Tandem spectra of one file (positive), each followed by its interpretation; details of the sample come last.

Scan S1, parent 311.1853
vs (above 50% of base peak): 209.117 [C12H17O3+], 237.112 [C13H17O4+ loss of C4H10O]
m (5-20%): 153.055 [C8H9O3+], 255.123 [C13H19O5+ loss of C4H8], 293.175 [C17H25O4+ loss of H2O], 311.185 [C17H27O5+ precursor]
w (below 5%): 103.075 [C5H11O2+], 111.044, 125.060, 181.050 [C9H9O4+], 181.122, 191.107 [C12H15O2+], 199.074, 219.101
Annotation: Ion formula C17H27O5+; adduct and structure open. Estimated probability 0.99. Observed at 9.4 min.

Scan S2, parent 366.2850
vs (above 50% of base peak): 199.133 [C11H19O3+], 213.149
m (5-20%): 103.075 [C5H11O2+], 109.101 [C8H13+], 119.085 [C9H11+], 137.096 [C9H13O+], 243.159, 275.186
w (below 5%): 93.070 [C7H9+], 95.086 [C7H11+], 99.044 [C5H7O2+], 121.101 [C9H13+], 181.122 [C11H17O2+], 215.165, 289.202, 302.234 [C16H32NO4+ loss of C2H8O2], 303.196, 331.190
Annotation: Ion formula C18H40NO6+; adduct and structure open. Another ion of the same compound would help confirm this. Estimated probability 0.91. Observed at 9.4 min.

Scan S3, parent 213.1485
vs (above 50% of base peak): 99.044 [C5H7O2+], 213.148 [C12H21O3+ precursor]
s (20-50%): 103.039 [C4H7O3+], 119.086 [C9H11+ loss of C3H10O3]
m (5-20%): 79.054 [C6H7+], 81.070 [C6H9+], 91.054 [C7H7+], 93.070 [C7H9+], 95.086 [C7H11+], 109.101 [C8H13+], 121.101 [C9H13+ loss of C3H8O3], 125.060 [C7H9O2+ loss of C5H12O], 137.096 [C9H13O+ loss of C3H8O2], 181.122 [C11H17O2+ loss of CH4O]
w (below 5%): 88.076, 107.086 [C8H11+], 113.060, 151.112 [C10H15O+ loss of C2H6O2]
Annotation: Ion formula C12H21O3+; adduct and structure open. Estimated probability 1.00. Observed at 9.3 min.

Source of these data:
Source given for the study: environmental samples
Acquired on: Q Exactive
Study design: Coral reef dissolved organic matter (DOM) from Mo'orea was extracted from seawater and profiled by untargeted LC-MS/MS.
Method: Q Exactive LC-MS/MS, PPL extract
Material: seawater DOM (PPL extract)
Setting: coral reef, Mo'orea
Dataset: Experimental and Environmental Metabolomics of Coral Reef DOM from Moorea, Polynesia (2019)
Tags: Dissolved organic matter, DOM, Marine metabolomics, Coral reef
